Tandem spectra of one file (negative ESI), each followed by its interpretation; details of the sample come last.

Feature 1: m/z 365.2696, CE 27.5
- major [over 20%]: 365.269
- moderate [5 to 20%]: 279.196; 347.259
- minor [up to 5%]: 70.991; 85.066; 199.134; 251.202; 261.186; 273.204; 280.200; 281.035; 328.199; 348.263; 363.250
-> The ion is C22H37O4-. Estimated probability 1.00.
Peaks:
  365.269 C22H37O4- precursor
  347.259 C22H35O3- (loss of H2O)
  279.196 C17H27O3- (loss of C5H10O)
  261.186 C17H25O2-
  199.134 C11H19O3-
  85.066 C5H9O-

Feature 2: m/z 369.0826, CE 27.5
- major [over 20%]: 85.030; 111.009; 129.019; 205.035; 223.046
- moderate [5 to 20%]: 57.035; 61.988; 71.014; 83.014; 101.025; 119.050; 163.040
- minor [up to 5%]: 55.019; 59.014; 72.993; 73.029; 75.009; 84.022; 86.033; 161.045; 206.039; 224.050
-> C16H17O10-; most likely C16H18O10 as [M-H]-. No structure assigned. Estimated probability 1.00.
Peaks:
  223.046 C7H11O8-
  205.035 C7H9O7-
  163.040 C9H7O3-
  129.019 C5H5O4-
  119.050 C8H7O-
  111.009 C5H3O3-
  101.025 C4H5O3-
  85.030 C4H5O2-
  83.014 C4H3O2-
  71.014 C3H3O2-
  57.035 C3H5O-
Chance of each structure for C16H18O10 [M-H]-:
  COC(C(O)C(=O)O)C(O)C(OC(=O)C=Cc1ccc(O)cc1)C(=O)O (in silico) 9%
  COC(C(OC(=O)C=Cc1ccc(O)cc1)C(=O)O)C(O)C(O)C(=O)O (in silico) 4%
  something else 87%

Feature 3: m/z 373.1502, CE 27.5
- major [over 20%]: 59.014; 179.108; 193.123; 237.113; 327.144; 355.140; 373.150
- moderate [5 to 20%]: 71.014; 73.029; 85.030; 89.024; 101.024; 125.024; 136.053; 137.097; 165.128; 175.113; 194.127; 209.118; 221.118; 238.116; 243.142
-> The ion is C17H25O9-. Estimated probability 0.99.
Peaks:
  373.150 C17H25O9- precursor
  355.140 C17H23O8- (loss of H2O)
  237.113 C13H17O4-
  221.118 C13H17O3-
  209.118 C12H17O3-
  193.123 C12H17O2-
  179.108 C11H15O2-
  175.113 C12H15O-
  165.128 C11H17O-
  137.097 C9H13O-
  125.024 C6H5O3-
  101.024 C4H5O3-
  89.024 C3H5O3-
  85.030 C4H5O2-
  73.029 C3H5O2-
  71.014 C3H3O2-
  59.014 C2H3O2-

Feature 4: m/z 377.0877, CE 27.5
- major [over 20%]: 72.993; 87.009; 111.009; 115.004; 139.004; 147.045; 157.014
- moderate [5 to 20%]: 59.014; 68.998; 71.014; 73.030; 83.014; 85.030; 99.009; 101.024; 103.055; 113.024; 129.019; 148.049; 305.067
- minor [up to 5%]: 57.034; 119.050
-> C18H17O9-; most likely C18H18O9 as [M-H]-. No structure assigned. Estimated probability 0.95.
Peaks:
  305.067 C15H13O7- (loss of C3H4O2)
  157.014 C6H5O5-
  147.045 C9H7O2-
  129.019 C5H5O4-
  115.004 C4H3O4-
  113.024 C5H5O3-
  111.009 C5H3O3-
  103.055 C8H7-
  101.024 C4H5O3-
  99.009 C4H3O3-
  87.009 C3H3O3-
  85.030 C4H5O2-
  83.014 C4H3O2-
  73.030 C3H5O2-
  72.993 C2HO3-
  71.014 C3H3O2-
  68.998 C3HO2-
  59.014 C2H3O2-

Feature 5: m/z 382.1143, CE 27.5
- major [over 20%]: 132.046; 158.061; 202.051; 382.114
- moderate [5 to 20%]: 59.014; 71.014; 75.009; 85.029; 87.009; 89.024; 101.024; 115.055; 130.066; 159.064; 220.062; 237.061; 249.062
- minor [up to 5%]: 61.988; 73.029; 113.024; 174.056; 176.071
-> C17H20NO9-; most likely C17H21NO9 as [M-H]-. No structure assigned. Estimated probability 1.00.
Peaks:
  382.114 C17H20NO9- precursor
  249.062 C9H13O8-
  220.062 C11H10NO4-
  202.051 C11H8NO3-
  158.061 C10H8NO-
  132.046 C8H6NO-
  130.066 C9H8N-
  115.055 C9H7-
  113.024 C5H5O3-
  101.024 C4H5O3-
  89.024 C3H5O3-
  87.009 C3H3O3-
  85.029 C4H5O2-
  75.009 C2H3O3-
  71.014 C3H3O2-
  59.014 C2H3O2-
Chance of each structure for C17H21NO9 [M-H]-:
  O=C(O)C(Cc1c[nH]c2ccc(O)cc12)OC1OC(CO)C(O)C(O)C1O (in silico) 9%
  O=C(O)C(CC1C(=O)Nc2ccccc21)OC1OC(CO)C(O)C(O)C1O (in silico) 3%
  something else 88%

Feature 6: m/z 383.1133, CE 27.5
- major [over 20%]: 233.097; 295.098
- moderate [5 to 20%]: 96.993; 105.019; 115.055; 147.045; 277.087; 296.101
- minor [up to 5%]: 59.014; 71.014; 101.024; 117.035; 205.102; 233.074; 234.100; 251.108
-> C21H19O7-; most likely C21H20O7 as [M-H]-. No structure assigned. Estimated probability 0.97.
Peaks:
  295.098 C18H15O4- (loss of C3H4O3)
  233.097 C17H13O-
  147.045 C9H7O2-
  115.055 C9H7-
  105.019 C3H5O4-
  96.993 C4HO3-

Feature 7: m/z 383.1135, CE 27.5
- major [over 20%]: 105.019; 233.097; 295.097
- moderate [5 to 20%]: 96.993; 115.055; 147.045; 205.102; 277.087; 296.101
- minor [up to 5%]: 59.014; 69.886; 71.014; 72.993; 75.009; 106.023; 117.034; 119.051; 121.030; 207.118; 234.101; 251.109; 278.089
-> C21H19O7-; most likely C21H20O7 as [M-H]-. No structure assigned. Estimated probability 0.98.
Peaks:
  295.097 C18H15O4- (loss of C3H4O3)
  277.087 C18H13O3-
  233.097 C17H13O-
  205.102 C16H13-
  147.045 C9H7O2-
  115.055 C9H7-
  105.019 C3H5O4-
  96.993 C4HO3-
  59.014 C2H3O2-

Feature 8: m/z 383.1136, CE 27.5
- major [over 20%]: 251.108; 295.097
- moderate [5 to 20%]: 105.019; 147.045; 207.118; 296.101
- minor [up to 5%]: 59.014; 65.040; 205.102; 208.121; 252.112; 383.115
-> C21H19O7-; most likely C21H20O7 as [M-H]-. No structure assigned. Estimated probability 0.98.
Peaks:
  383.115 C21H19O7- precursor
  295.097 C18H15O4- (loss of C3H4O3)
  251.108 C17H15O2-
  207.118 C16H15-
  147.045 C9H7O2-
  105.019 C3H5O4-

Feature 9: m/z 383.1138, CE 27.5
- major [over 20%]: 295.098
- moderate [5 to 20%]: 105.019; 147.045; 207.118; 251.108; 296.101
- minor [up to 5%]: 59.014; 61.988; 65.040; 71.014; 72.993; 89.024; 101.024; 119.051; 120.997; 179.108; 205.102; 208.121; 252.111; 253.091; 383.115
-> C21H19O7-; most likely C21H20O7 as [M-H]-. No structure assigned. Estimated probability 0.99.
Peaks:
  383.115 C21H19O7- precursor
  295.098 C18H15O4- (loss of C3H4O3)
  251.108 C17H15O2-
  207.118 C16H15-
  147.045 C9H7O2-
  105.019 C3H5O4-
  59.014 C2H3O2-

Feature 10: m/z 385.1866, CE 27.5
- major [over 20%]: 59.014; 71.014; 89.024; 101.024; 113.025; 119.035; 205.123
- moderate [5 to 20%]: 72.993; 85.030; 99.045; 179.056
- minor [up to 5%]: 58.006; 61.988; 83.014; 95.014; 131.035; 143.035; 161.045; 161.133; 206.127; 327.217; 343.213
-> C19H29O8-; most likely C19H30O8 as [M-H]-. No structure assigned. Estimated probability 0.99.
Peaks:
  205.123 C13H17O2-
  179.056 C6H11O6-
  143.035 C6H7O4-
  119.035 C4H7O4-
  113.025 C5H5O3-
  101.024 C4H5O3-
  99.045 C5H7O2-
  89.024 C3H5O3-
  85.030 C4H5O2-
  72.993 C2HO3-
  71.014 C3H3O2-
  59.014 C2H3O2-

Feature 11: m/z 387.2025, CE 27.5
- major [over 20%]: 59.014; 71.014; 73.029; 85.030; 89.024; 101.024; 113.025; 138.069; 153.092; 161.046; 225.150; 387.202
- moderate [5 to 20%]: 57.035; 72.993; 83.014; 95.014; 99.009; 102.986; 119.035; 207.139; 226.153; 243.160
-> The ion is C19H31O8-. Estimated probability 1.00.
Peaks:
  387.202 C19H31O8- precursor
  243.160 C13H23O4-
  225.150 C13H21O3-
  207.139 C13H19O2-
  161.046 C6H9O5-
  153.092 C9H13O2-
  138.069 C8H10O2-•
  119.035 C4H7O4-
  113.025 C5H5O3-
  101.024 C4H5O3-
  99.009 C4H3O3-
  95.014 C5H3O2-
  89.024 C3H5O3-
  85.030 C4H5O2-
  83.014 C4H3O2-
  73.029 C3H5O2-
  72.993 C2HO3-
  71.014 C3H3O2-
  59.014 C2H3O2-
  57.035 C3H5O-

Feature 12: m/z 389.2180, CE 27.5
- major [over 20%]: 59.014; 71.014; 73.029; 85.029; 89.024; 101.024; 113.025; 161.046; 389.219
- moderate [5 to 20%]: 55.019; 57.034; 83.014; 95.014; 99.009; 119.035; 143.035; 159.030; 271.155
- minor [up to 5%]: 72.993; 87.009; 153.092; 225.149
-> C19H33O8-; most likely C19H34O8 as [M-H]-. No structure assigned. Class: Prenol lipids. Estimated probability 0.98.
Peaks:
  389.219 C19H33O8- precursor
  271.155 C14H23O5-
  161.046 C6H9O5-
  159.030 C6H7O5-
  153.092 C9H13O2-
  143.035 C6H7O4-
  119.035 C4H7O4-
  113.025 C5H5O3-
  101.024 C4H5O3-
  99.009 C4H3O3-
  95.014 C5H3O2-
  89.024 C3H5O3-
  87.009 C3H3O3-
  85.029 C4H5O2-
  83.014 C4H3O2-
  73.029 C3H5O2-
  72.993 C2HO3-
  71.014 C3H3O2-
  59.014 C2H3O2-
  57.034 C3H5O-
  55.019 C3H3O-

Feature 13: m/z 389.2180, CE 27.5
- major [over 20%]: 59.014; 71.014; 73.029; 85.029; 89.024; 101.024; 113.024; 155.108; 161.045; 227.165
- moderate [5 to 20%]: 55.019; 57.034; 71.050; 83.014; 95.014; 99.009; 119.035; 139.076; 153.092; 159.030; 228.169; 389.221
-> The ion is C19H33O8-. Class: Prenol lipids. Estimated probability 1.00.
Peaks:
  389.221 C19H33O8- precursor
  227.165 C13H23O3-
  161.045 C6H9O5-
  159.030 C6H7O5-
  155.108 C9H15O2-
  153.092 C9H13O2-
  139.076 C8H11O2-
  119.035 C4H7O4-
  113.024 C5H5O3-
  101.024 C4H5O3-
  99.009 C4H3O3-
  95.014 C5H3O2-
  89.024 C3H5O3-
  85.029 C4H5O2-
  83.014 C4H3O2-
  73.029 C3H5O2-
  71.050 C4H7O-
  71.014 C3H3O2-
  59.014 C2H3O2-
  57.034 C3H5O-
  55.019 C3H3O-

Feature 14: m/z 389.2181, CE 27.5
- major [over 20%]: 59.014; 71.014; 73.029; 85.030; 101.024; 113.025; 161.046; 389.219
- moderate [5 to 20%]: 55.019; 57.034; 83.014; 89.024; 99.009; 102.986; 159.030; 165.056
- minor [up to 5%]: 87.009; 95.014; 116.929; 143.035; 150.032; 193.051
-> C19H33O8-; most likely C19H34O8 as [M-H]-. No structure assigned. Class: Prenol lipids. Estimated probability 0.97.
Peaks:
  389.219 C19H33O8- precursor
  193.051 C10H9O4-
  165.056 C9H9O3-
  161.046 C6H9O5-
  159.030 C6H7O5-
  143.035 C6H7O4-
  113.025 C5H5O3-
  101.024 C4H5O3-
  99.009 C4H3O3-
  95.014 C5H3O2-
  89.024 C3H5O3-
  87.009 C3H3O3-
  85.030 C4H5O2-
  83.014 C4H3O2-
  73.029 C3H5O2-
  71.014 C3H3O2-
  59.014 C2H3O2-
  57.034 C3H5O-
  55.019 C3H3O-

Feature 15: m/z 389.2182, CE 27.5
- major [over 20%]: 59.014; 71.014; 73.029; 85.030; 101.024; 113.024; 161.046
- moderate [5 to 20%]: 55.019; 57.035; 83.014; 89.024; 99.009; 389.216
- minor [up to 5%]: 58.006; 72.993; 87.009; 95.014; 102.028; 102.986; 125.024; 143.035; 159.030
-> C19H33O8-; most likely C19H34O8 as [M-H]-. No structure assigned. Class: Prenol lipids. Estimated probability 0.98.
Peaks:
  389.216 C19H33O8- precursor
  161.046 C6H9O5-
  159.030 C6H7O5-
  113.024 C5H5O3-
  101.024 C4H5O3-
  99.009 C4H3O3-
  95.014 C5H3O2-
  89.024 C3H5O3-
  87.009 C3H3O3-
  85.030 C4H5O2-
  83.014 C4H3O2-
  73.029 C3H5O2-
  71.014 C3H3O2-
  59.014 C2H3O2-
  57.035 C3H5O-
  55.019 C3H3O-

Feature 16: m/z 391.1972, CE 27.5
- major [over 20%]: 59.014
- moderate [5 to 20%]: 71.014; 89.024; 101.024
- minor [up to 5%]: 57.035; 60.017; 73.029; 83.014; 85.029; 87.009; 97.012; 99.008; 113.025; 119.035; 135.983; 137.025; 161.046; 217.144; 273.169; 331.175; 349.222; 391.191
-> The ion is C18H31O9-. Class: Fatty Acyls. Estimated probability 1.00.
Peaks:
  119.035 C4H7O4-
  113.025 C5H5O3-
  101.024 C4H5O3-
  89.024 C3H5O3-
  73.029 C3H5O2-
  71.014 C3H3O2-
  59.014 C2H3O2-

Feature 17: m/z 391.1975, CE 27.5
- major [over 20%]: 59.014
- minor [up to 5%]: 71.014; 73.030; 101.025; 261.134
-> The ion is C18H31O9-. Estimated probability 1.00.
Peaks:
  59.014 C2H3O2-

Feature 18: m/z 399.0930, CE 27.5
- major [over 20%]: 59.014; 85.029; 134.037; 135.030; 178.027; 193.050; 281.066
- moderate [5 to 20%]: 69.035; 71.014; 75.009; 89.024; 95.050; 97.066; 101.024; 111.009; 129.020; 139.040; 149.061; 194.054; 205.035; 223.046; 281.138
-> C17H19O11-; most likely C17H20O11 as [M-H]-. No structure assigned. Estimated probability 0.96.
Peaks:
  223.046 C7H11O8-
  193.050 C10H9O4-
  178.027 C9H6O4-•
  149.061 C9H9O2-
  139.040 C7H7O3-
  135.030 C4H7O5-
  134.037 C8H6O2-•
  129.020 C5H5O4-
  111.009 C5H3O3-
  101.024 C4H5O3-
  97.066 C6H9O-
  95.050 C6H7O-
  89.024 C3H5O3-
  85.029 C4H5O2-
  75.009 C2H3O3-
  71.014 C3H3O2-
  69.035 C4H5O-
  59.014 C2H3O2-
Chance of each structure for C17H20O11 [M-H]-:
  COc1cc(C=CC(=O)OC(C(=O)O)C(O)C(OC)C(O)C(=O)O)ccc1O 21%
  something else 79%

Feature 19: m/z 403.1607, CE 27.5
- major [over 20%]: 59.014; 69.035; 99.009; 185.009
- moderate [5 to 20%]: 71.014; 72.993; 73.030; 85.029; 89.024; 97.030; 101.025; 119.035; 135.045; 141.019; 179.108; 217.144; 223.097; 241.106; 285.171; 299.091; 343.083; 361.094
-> C18H27O10-; most likely C18H28O10 as [M-H]-. No structure assigned. Estimated probability 0.91.
Peaks:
  285.171 C15H25O5-
  223.097 C12H15O4-
  217.144 C11H21O4-
  185.009 C7H5O6-
  179.108 C11H15O2-
  141.019 C6H5O4-
  135.045 C8H7O2-
  119.035 C4H7O4-
  101.025 C4H5O3-
  99.009 C4H3O3-
  97.030 C5H5O2-
  89.024 C3H5O3-
  85.029 C4H5O2-
  73.030 C3H5O2-
  72.993 C2HO3-
  71.014 C3H3O2-
  69.035 C4H5O-
  59.014 C2H3O2-

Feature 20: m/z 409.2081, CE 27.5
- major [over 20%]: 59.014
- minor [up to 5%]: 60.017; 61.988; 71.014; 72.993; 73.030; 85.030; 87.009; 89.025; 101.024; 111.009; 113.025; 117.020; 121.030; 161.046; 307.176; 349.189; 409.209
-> Best ion formula, uncertain: C18H33O10-. Estimated probability 0.57.
Peaks:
  409.209 C18H33O10- precursor
  121.030 C7H5O2-
  59.014 C2H3O2-

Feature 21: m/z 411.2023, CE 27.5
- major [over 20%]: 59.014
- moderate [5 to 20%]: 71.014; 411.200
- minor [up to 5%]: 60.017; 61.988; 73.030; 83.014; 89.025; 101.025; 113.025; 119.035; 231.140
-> C21H31O8-; most likely C21H32O8 as [M-H]-. No structure assigned. Estimated probability 0.95.
Peaks:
  411.200 C21H31O8- precursor
  71.014 C3H3O2-
  59.014 C2H3O2-
Chance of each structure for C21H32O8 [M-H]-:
  CC(=O)OCC1OC(OC(C)C=CC2C(C)=CC(=O)CC2(C)C)C(O)C(O)C1O 29%
  CC(=O)OC1C(OC(C)C=CC2C(C)=CC(=O)CC2(C)C)OC(CO)C(O)C1O (in silico) 3%
  something else 68%

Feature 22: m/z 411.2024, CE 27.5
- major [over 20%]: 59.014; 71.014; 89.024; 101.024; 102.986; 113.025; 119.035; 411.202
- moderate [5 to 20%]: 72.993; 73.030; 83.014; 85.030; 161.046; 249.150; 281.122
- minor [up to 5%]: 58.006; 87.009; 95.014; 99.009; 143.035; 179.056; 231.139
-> C21H31O8-; most likely C21H32O8 as [M-H]-. No structure assigned. Class: Prenol lipids. Estimated probability 0.97.
Peaks:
  411.202 C21H31O8- precursor
  249.150 C15H21O3-
  179.056 C6H11O6-
  161.046 C6H9O5-
  143.035 C6H7O4-
  119.035 C4H7O4-
  113.025 C5H5O3-
  101.024 C4H5O3-
  95.014 C5H3O2-
  89.024 C3H5O3-
  87.009 C3H3O3-
  85.030 C4H5O2-
  83.014 C4H3O2-
  73.030 C3H5O2-
  72.993 C2HO3-
  71.014 C3H3O2-
  59.014 C2H3O2-

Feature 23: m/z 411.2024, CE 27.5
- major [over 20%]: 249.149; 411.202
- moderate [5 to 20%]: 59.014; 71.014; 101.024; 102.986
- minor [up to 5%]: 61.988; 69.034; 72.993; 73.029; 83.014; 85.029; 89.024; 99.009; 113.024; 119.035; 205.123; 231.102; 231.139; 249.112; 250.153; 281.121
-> C21H31O8-; most likely C21H32O8 as [M-H]-. No structure assigned. Class: Prenol lipids. Estimated probability 0.95.
Peaks:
  411.202 C21H31O8- precursor
  249.149 C15H21O3-
  231.139 C15H19O2-
  113.024 C5H5O3-
  101.024 C4H5O3-
  89.024 C3H5O3-
  85.029 C4H5O2-
  83.014 C4H3O2-
  73.029 C3H5O2-
  71.014 C3H3O2-
  59.014 C2H3O2-

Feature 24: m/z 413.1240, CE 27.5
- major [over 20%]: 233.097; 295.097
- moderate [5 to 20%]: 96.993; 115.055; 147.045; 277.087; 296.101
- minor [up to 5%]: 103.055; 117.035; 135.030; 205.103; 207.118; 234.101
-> C22H21O8-; most likely C22H22O8 as [M-H]-. No structure assigned. Estimated probability 0.98.
Peaks:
  295.097 C18H15O4-
  277.087 C18H13O3-
  233.097 C17H13O-
  147.045 C9H7O2-
  115.055 C9H7-
  96.993 C4HO3-

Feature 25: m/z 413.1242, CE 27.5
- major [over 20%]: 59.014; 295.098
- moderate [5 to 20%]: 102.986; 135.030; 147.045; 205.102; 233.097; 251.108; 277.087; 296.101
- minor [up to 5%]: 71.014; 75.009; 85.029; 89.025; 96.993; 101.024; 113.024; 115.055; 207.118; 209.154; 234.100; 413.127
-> Best ion formula, uncertain: C22H21O8-. Estimated probability 0.58.
Peaks:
  413.127 C22H21O8- precursor
  295.098 C18H15O4-
  277.087 C18H13O3-
  251.108 C17H15O2-
  233.097 C17H13O-
  207.118 C16H15-
  205.102 C16H13-
  147.045 C9H7O2-
  135.030 C4H7O5-
  115.055 C9H7-
  75.009 C2H3O3-
  71.014 C3H3O2-
  59.014 C2H3O2-

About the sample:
Source given for the study: Euonymus alatus
MS platform: Q Exactive
Study: Reference metabolome of Euonymus alatus, several tissues, redundant spectra removed
